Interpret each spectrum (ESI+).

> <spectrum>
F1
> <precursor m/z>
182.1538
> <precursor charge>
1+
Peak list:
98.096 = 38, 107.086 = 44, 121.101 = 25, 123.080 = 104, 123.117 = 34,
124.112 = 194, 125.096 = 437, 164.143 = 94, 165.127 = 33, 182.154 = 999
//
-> Ion formula C11H20NO+; adduct and structure open. Confidence 0.99. Retention time: 336 s.
Peak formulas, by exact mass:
- 182.154: C11H20NO+ precursor
- 165.127: C11H17O+ (NH3 lost)
- 164.143: C11H18N+ (H2O lost)
- 125.096: C8H13O+ (C3H7N lost)
- 124.112: C8H14N+ (C3H6O lost)
- 123.117: C9H15+ (C2H5NO lost)
- 123.080: C8H11O+ (C3H9N lost)
- 121.101: C9H13+ (C2H7NO lost)
- 107.086: C8H11+ (C3H9NO lost)
- 98.096: C6H12N+ (C5H8O lost)

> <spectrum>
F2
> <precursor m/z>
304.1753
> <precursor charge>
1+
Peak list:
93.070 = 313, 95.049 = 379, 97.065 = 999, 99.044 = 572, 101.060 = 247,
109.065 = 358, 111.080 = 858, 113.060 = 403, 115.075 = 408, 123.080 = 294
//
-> Ion formula C14H26NO6+; adduct and structure open. Confidence 0.99. Retention time: 424 s.
Peak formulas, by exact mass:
- 123.080: C8H11O+ (C6H15NO5 lost)
- 115.075: C6H11O2+ (C8H15NO4 lost)
- 113.060: C6H9O2+ (C8H17NO4 lost)
- 111.080: C7H11O+ (C7H15NO5 lost)
- 109.065: C7H9O+ (C7H17NO5 lost)
- 101.060: C5H9O2+
- 99.044: C5H7O2+
- 97.065: C6H9O+
- 95.049: C6H7O+
- 93.070: C7H9+

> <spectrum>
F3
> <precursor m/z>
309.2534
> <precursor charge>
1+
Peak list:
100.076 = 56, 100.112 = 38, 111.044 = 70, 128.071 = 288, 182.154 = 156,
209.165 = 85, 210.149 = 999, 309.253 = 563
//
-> Ion formula C18H33N2O2+; adduct and structure open. Class: Fatty Acyls. Confidence 0.99. Retention time: 453 s.
Peak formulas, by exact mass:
- 309.253: C18H33N2O2+ precursor
- 210.149: C12H20NO2+ (C6H13N lost)
- 209.165: C12H21N2O+ (C6H12O lost)
- 182.154: C11H20NO+ (C7H13NO lost)
- 128.071: C6H10NO2+ (C12H23N lost)
- 111.044: C6H7O2+ (C12H26N2 lost)
- 100.076: C5H10NO+

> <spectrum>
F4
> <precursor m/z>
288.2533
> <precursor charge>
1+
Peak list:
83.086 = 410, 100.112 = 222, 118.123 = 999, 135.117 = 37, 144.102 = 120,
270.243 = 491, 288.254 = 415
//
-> Likely formula C16H33NO3 ([M+H]+, ion C16H34NO3+). Class: Fatty Acyls. Confidence 1.00. Retention time: 513 s.
Peak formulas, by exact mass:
- 288.254: C16H34NO3+ precursor
- 270.243: C16H32NO2+ (H2O lost)
- 144.102: C7H14NO2+ (C9H20O lost)
- 118.123: C6H16NO+ (C10H18O2 lost)
- 100.112: C6H14N+ (C10H20O3 lost)
- 83.086: C6H11+

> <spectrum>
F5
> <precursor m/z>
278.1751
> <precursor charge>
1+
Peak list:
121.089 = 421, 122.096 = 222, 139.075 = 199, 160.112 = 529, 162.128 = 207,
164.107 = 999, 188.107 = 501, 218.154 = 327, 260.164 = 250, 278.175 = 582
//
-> Likely formula C16H23NO3 ([M+H]+, ion C16H24NO3+). Confidence 0.85. Retention time: 514 s.
Peak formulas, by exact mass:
- 278.175: C16H24NO3+ precursor
- 260.164: C16H22NO2+ (H2O lost)
- 218.154: C14H20NO+ (C2H4O2 lost)
- 188.107: C12H14NO+ (C4H10O2 lost)
- 164.107: C10H14NO+ (C6H10O2 lost)
- 162.128: C11H16N+ (C5H8O3 lost)
- 160.112: C11H14N+ (C5H10O3 lost)
- 139.075: C8H11O2+ (C8H13NO lost)
- 122.096: C8H12N+ (C8H12O3 lost)
- 121.089: C8H11N+•

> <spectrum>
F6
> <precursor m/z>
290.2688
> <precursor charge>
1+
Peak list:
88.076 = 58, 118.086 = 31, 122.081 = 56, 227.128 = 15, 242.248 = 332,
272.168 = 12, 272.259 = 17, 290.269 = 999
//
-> Ion formula C16H36NO3+; adduct and structure open. Class: Organonitrogen compounds. Confidence 0.99. Retention time: 528 s.
Peak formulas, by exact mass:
- 290.269: C16H36NO3+ precursor
- 272.259: C16H34NO2+ (H2O lost)
- 242.248: C15H32NO+ (CH4O2 lost)
- 122.081: C4H12NO3+ (C12H24 lost)
- 118.086: C5H12NO2+ (C11H24O lost)
- 88.076: C4H10NO+

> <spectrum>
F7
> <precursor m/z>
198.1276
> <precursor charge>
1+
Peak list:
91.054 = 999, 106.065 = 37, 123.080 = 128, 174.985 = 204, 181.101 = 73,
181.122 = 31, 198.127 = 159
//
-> Ion formula C14H16N+; adduct and structure open. Class: Benzene and substituted derivatives. Confidence 1.00. Retention time: 558 s.
Peak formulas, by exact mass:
- 198.127: C14H16N+ precursor
- 181.101: C14H13+ (NH3 lost)
- 91.054: C7H7+ (C7H9N lost)

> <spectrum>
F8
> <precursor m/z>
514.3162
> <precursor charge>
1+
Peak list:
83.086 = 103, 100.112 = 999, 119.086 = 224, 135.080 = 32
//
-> Tentative composition C30H44NO6+. Confidence 0.81. Retention time: 568 s.
Peak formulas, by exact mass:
- 119.086: C9H11+
- 100.112: C6H14N+
- 83.086: C6H11+

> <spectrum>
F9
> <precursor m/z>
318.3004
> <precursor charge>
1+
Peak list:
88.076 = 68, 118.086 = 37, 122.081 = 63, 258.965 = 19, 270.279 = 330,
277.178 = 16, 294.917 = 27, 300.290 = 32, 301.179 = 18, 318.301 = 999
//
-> Ion formula C18H40NO3+; adduct and structure open. Confidence 0.99. Retention time: 584 s.
Peak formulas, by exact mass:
- 318.301: C18H40NO3+ precursor
- 300.290: C18H38NO2+ (H2O lost)
- 270.279: C17H36NO+ (CH4O2 lost)
- 122.081: C4H12NO3+ (C14H28 lost)
- 118.086: C5H12NO2+
- 88.076: C4H10NO+
Ranked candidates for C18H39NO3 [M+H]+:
- N,N-bis(2-hydroxyethyl)tetradecan-1-amine oxide, CCCCCCCCCCCCCC[N+]([O-])(CCO)CCO 27%
- none of these 73%

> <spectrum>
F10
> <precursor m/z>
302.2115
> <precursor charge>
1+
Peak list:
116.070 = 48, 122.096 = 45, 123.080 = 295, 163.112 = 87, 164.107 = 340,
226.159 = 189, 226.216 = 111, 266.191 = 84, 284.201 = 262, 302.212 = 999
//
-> Likely formula C19H27NO2 ([M+H]+, ion C19H28NO2+). Confidence 0.72. Retention time: 586 s.
Peak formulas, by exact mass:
- 302.212: C19H28NO2+ precursor
- 284.201: C19H26NO+ (H2O lost)
- 266.191: C19H24N+ (2 H2O lost)
- 226.159: C16H20N+ (C3H8O2 lost)
- 164.107: C10H14NO+ (C9H14O lost)
- 163.112: C11H15O+ (C8H13NO lost)
- 123.080: C8H11O+ (C11H17NO lost)
- 122.096: C8H12N+ (C11H16O2 lost)
- 116.070: C5H10NO2+ (C14H18 lost)
Ranked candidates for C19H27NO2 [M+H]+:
- CN1CC2C3CC(=O)CC3(C)CCC2C2(C)CCC(=O)C=C12 10%
- CN1C(=O)CCC2(C)C1=CCC1C3CCC(=O)C3(C)CCC12 6%
- none of these 84%

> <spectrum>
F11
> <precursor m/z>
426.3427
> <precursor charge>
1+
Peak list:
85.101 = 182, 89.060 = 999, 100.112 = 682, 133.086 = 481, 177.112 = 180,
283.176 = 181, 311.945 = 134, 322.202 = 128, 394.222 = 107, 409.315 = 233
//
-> Ion formula C21H48NO7+; adduct and structure open. Class: Organooxygen compounds. Confidence 0.99. Retention time: 589 s.
Peak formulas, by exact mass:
- 409.315: C21H45O7+ (NH3 lost)
- 283.176: C12H27O7+ (C9H21N lost)
- 177.112: C8H17O4+
- 133.086: C6H13O3+
- 89.060: C4H9O2+
- 85.101: C6H13+

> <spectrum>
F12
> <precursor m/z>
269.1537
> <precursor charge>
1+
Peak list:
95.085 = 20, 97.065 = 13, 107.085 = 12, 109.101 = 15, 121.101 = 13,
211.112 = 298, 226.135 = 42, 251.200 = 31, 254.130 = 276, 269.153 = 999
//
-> Ion formula C18H21O2+; adduct and structure open. Confidence 1.00. Retention time: 590 s.
Peak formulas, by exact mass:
- 269.153: C18H21O2+ precursor
- 254.130: C17H18O2+•
- 226.135: C16H18O+•
- 211.112: C15H15O+ (C3H6O lost)
- 121.101: C9H13+ (C9H8O2 lost)
- 109.101: C8H13+ (C10H8O2 lost)
- 97.065: C6H9O+ (C12H12O lost)
- 95.085: C7H11+ (C11H10O2 lost)

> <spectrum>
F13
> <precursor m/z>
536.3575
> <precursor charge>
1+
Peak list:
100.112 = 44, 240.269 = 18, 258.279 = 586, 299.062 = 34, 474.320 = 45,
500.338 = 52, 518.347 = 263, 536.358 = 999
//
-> Tentative composition C30H50NO7+. Confidence 0.64. Retention time: 604 s.
Peak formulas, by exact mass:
- 536.358: C30H50NO7+ precursor
- 518.347: C30H48NO6+ (H2O lost)
- 500.338: C30H46NO5+ (2 H2O lost)
- 258.279: C16H36NO+
- 100.112: C6H14N+

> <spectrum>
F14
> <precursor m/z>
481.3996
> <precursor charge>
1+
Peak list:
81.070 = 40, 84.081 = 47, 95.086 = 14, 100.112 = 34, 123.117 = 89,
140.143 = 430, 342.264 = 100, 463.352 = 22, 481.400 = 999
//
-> Ion formula C28H53N2O4+; adduct and structure open. Class: Fatty Acyls. Confidence 1.00. Retention time: 605 s.
Peak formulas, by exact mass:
- 481.400: C28H53N2O4+ precursor
- 342.264: C19H36NO4+ (C9H17N lost)
- 140.143: C9H18N+
- 123.117: C9H15+
- 100.112: C6H14N+
- 84.081: C5H10N+
- 81.070: C6H9+

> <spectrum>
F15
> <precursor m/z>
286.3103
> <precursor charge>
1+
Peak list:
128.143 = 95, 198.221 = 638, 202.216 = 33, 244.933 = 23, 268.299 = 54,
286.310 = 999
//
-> Ion formula C18H40NO+; adduct and structure open. Confidence 1.00. Retention time: 610 s.
Peak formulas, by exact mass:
- 286.310: C18H40NO+ precursor
- 268.299: C18H38N+ (H2O lost)
- 202.216: C12H28NO+ (C6H12 lost)
- 198.221: C13H28N+ (C5H12O lost)
- 128.143: C8H18N+ (C10H22O lost)

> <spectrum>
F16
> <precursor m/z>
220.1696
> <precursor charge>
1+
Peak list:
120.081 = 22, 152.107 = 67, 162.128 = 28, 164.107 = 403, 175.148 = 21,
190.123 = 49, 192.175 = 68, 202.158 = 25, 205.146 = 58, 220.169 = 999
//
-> Likely formula C14H21NO ([M+H]+, ion C14H22NO+). Confidence 0.96. Retention time: 611 s.
Peak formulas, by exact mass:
- 220.169: C14H22NO+ precursor
- 205.146: C13H19NO+•
- 202.158: C14H20N+ (H2O lost)
- 192.175: C13H22N+ (CO lost)
- 190.123: C12H16NO+ (C2H6 lost)
- 175.148: C13H19+ (CH3NO lost)
- 164.107: C10H14NO+ (C4H8 lost)
- 162.128: C11H16N+ (C3H6O lost)
- 152.107: C9H14NO+ (C5H8 lost)
- 120.081: C8H10N+ (C6H12O lost)

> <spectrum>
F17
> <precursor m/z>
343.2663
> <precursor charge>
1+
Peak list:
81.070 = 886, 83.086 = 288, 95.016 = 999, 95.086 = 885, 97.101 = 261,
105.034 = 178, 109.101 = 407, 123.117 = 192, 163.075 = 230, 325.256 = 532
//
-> Tentative composition C20H39O2S+. Confidence 0.80. Retention time: 612 s.
Peak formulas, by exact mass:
- 325.256: C20H37OS+ (H2O lost)
- 123.117: C9H15+
- 109.101: C8H13+
- 97.101: C7H13+
- 95.086: C7H11+
- 95.016: C2H7O2S+
- 83.086: C6H11+
- 81.070: C6H9+

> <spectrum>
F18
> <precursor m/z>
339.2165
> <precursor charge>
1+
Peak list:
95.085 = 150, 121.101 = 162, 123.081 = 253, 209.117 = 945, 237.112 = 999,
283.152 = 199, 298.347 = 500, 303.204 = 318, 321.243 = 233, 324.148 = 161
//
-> Ion formula C19H31O5+; adduct and structure open. Confidence 0.92. Retention time: 614 s.
Peak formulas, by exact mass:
- 237.112: C13H17O4+ (C6H14O lost)
- 209.117: C12H17O3+ (C7H14O2 lost)
- 123.081: C8H11O+
- 121.101: C9H13+
- 95.085: C7H11+

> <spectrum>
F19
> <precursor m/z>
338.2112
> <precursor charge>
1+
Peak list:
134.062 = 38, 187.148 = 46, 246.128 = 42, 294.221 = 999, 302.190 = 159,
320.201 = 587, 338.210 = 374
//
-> Ion formula C22H28NO2+; adduct and structure open. Confidence 1.00. Retention time: 634 s.
Peak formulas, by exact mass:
- 338.210: C22H28NO2+ precursor
- 320.201: C22H26NO+ (H2O lost)
- 302.190: C22H24N+ (2 H2O lost)
- 294.221: C21H28N+ (CO2 lost)
- 187.148: C14H19+ (C8H9NO2 lost)

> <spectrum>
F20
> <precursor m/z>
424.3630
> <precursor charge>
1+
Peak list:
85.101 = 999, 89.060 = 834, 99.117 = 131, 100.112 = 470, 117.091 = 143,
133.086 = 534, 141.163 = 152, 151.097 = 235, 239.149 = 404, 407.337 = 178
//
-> Ion formula C22H50NO6+; adduct and structure open. Class: Organooxygen compounds. Confidence 1.00. Retention time: 638 s.
Peak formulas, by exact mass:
- 407.337: C22H47O6+ (NH3 lost)
- 239.149: C10H23O6+ (C12H27N lost)
- 151.097: C6H15O4+
- 141.163: C10H21+
- 117.091: C6H13O2+
- 99.117: C7H15+
- 85.101: C6H13+

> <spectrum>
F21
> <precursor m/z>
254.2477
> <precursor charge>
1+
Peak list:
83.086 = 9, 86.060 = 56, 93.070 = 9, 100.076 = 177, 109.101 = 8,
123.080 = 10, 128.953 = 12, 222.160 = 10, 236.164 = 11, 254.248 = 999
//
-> Ion formula C16H32NO+; adduct and structure open. Confidence 1.00. Retention time: 640 s.
Peak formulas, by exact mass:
- 254.248: C16H32NO+ precursor
- 123.080: C8H11O+ (C8H21N lost)
- 109.101: C8H13+ (C8H19NO lost)
- 100.076: C5H10NO+ (C11H22 lost)
- 93.070: C7H9+ (C9H23NO lost)
- 86.060: C4H8NO+ (C12H24 lost)
- 83.086: C6H11+ (C10H21NO lost)

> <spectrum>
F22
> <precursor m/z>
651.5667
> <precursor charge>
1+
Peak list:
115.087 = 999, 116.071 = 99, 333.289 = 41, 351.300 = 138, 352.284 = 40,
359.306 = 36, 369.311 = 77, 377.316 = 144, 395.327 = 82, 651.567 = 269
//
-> Likely formula C39H74N2O5 ([M+H]+, ion C39H75N2O5+). Class: Carboxylic acids and derivatives. Confidence 0.98. Retention time: 648 s.
Peak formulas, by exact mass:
- 651.567: C39H75N2O5+ precursor
- 395.327: C23H43N2O3+
- 377.316: C23H41N2O2+
- 369.311: C21H41N2O3+
- 352.284: C21H38NO3+
- 351.300: C21H39N2O2+
- 333.289: C21H37N2O+
- 116.071: C5H10NO2+
- 115.087: C5H11N2O+
Ranked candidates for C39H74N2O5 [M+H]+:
- CCCCCCCCC=CCCCCCCCC(=O)OC(CCCCCCCCCCCCC)CC(=O)NC(CCCN)C(=O)O (in silico) 9%
- CCCCCCCCC=CCCCCCCCC(=O)OC(CCCCCCCC)CCCCCCC(=O)NC(CCCN)C(=O)O 7%
- none of these 84%

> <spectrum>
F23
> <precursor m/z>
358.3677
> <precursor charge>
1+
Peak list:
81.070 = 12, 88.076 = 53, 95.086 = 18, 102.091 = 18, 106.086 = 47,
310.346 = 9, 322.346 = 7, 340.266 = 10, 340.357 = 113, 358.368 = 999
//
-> Ion formula C22H48NO2+; adduct and structure open. Confidence 1.00. Retention time: 648 s.
Peak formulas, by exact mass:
- 358.368: C22H48NO2+ precursor
- 340.357: C22H46NO+ (H2O lost)
- 322.346: C22H44N+ (2 H2O lost)
- 310.346: C21H44N+ (CH4O2 lost)
- 95.086: C7H11+
- 81.070: C6H9+

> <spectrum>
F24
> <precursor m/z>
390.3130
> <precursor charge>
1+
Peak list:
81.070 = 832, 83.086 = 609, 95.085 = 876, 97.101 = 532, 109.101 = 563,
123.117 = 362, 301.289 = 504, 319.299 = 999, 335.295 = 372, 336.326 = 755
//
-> Ion formula C23H45KNO+; adduct and structure open. This ion alone may not settle the call. Confidence 0.93. Retention time: 654 s.
Peak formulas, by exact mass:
- 336.326: C22H42NO+ (CH3K lost)
- 319.299: C22H39O+ (CH6KN lost)
- 301.289: C22H37+ (CH8KNO lost)
- 123.117: C9H15+
- 109.101: C8H13+
- 97.101: C7H13+
- 95.085: C7H11+
- 83.086: C6H11+
- 81.070: C6H9+

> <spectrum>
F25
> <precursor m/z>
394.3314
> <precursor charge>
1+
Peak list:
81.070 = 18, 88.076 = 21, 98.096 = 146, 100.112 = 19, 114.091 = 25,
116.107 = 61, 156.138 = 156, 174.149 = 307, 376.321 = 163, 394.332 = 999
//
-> Likely formula C24H43NO3 ([M+H]+, ion C24H44NO3+). Confidence 0.90. Retention time: 662 s.
Peak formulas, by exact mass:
- 394.332: C24H44NO3+ precursor
- 376.321: C24H42NO2+ (H2O lost)
- 174.149: C9H20NO2+
- 156.138: C9H18NO+
- 116.107: C6H14NO+
- 114.091: C6H12NO+
- 100.112: C6H14N+
- 98.096: C6H12N+
- 88.076: C4H10NO+
- 81.070: C6H9+

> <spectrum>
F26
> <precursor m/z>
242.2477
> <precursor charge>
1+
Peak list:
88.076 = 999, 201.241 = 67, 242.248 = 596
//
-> Ion formula C15H32NO+; adduct and structure open. Confidence 0.99. Retention time: 669 s.
Peak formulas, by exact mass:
- 242.248: C15H32NO+ precursor
- 88.076: C4H10NO+ (C11H22 lost)

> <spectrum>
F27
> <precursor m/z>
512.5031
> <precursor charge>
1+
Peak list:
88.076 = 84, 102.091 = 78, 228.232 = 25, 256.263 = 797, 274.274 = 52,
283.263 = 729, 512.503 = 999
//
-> Ion formula C32H66NO3+; adduct and structure open. Confidence 0.99. Retention time: 674 s.
Peak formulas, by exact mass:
- 512.503: C32H66NO3+ precursor
- 283.263: C18H35O2+
- 274.274: C16H36NO2+
- 256.263: C16H34NO+
- 102.091: C5H12NO+
- 88.076: C4H10NO+

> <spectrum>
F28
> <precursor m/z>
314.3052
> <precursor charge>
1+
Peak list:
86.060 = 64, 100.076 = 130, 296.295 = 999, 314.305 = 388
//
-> Likely formula C19H39NO2 ([M+H]+, ion C19H40NO2+). Confidence 0.90. Retention time: 687 s.
Peak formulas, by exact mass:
- 314.305: C19H40NO2+ precursor
- 296.295: C19H38NO+ (H2O lost)
- 100.076: C5H10NO+
- 86.060: C4H8NO+

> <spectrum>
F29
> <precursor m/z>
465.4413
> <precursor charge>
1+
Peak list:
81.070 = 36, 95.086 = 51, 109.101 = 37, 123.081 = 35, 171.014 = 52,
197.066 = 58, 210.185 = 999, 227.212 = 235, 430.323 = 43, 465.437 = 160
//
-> Ion formula C29H57N2O2+; adduct and structure open. Confidence 0.96. Retention time: 687 s.
Peak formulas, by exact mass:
- 465.437: C29H57N2O2+ precursor
- 227.212: C13H27N2O+
- 210.185: C13H24NO+
- 95.086: C7H11+

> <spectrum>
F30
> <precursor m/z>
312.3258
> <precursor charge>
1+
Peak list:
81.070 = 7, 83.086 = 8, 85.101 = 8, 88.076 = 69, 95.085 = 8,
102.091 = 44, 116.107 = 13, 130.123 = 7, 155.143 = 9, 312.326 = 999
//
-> Likely formula C20H41NO ([M+H]+, ion C20H42NO+). Confidence 0.95. Retention time: 703 s.
Peak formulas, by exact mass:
- 312.326: C20H42NO+ precursor
- 155.143: C10H19O+ (C10H23N lost)
- 130.123: C7H16NO+ (C13H26 lost)
- 116.107: C6H14NO+ (C14H28 lost)
- 102.091: C5H12NO+
- 95.085: C7H11+
- 88.076: C4H10NO+
- 85.101: C6H13+
- 83.086: C6H11+
- 81.070: C6H9+
Ranked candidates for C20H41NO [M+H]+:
- Icosanamide, CCCCCCCCCCCCCCCCCCCC(N)=O 14%
- N-octadecylacetamide, CCCCCCCCCCCCCCCCCCNC(C)=O 4%
- none of these 82%

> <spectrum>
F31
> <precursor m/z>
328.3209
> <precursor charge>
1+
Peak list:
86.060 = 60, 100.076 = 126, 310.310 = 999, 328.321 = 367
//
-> Likely formula C20H41NO2 ([M+H]+, ion C20H42NO2+). Confidence 0.87. Retention time: 704 s.
Peak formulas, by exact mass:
- 328.321: C20H42NO2+ precursor
- 310.310: C20H40NO+ (H2O lost)
- 100.076: C5H10NO+
- 86.060: C4H8NO+

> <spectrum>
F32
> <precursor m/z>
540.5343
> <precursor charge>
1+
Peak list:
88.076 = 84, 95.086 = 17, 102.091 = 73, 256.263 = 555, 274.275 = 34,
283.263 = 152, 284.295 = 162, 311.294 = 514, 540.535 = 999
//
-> Ion formula C34H70NO3+; adduct and structure open. Confidence 0.99. Retention time: 747 s.
Peak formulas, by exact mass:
- 540.535: C34H70NO3+ precursor
- 311.294: C20H39O2+
- 284.295: C18H38NO+
- 283.263: C18H35O2+
- 274.275: C16H36NO2+
- 256.263: C16H34NO+
- 102.091: C5H12NO+
- 88.076: C4H10NO+

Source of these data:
Source given for the study: environmental samples
Mass spectrometer: Q Exactive
Study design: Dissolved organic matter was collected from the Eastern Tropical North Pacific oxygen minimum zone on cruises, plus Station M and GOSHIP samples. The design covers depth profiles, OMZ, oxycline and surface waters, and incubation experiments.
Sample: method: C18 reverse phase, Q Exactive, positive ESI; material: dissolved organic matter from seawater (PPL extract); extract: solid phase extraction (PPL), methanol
Dataset: Lab ETNP 2017 and 2018
Keywords: DOM, marine metabolomes
Accession: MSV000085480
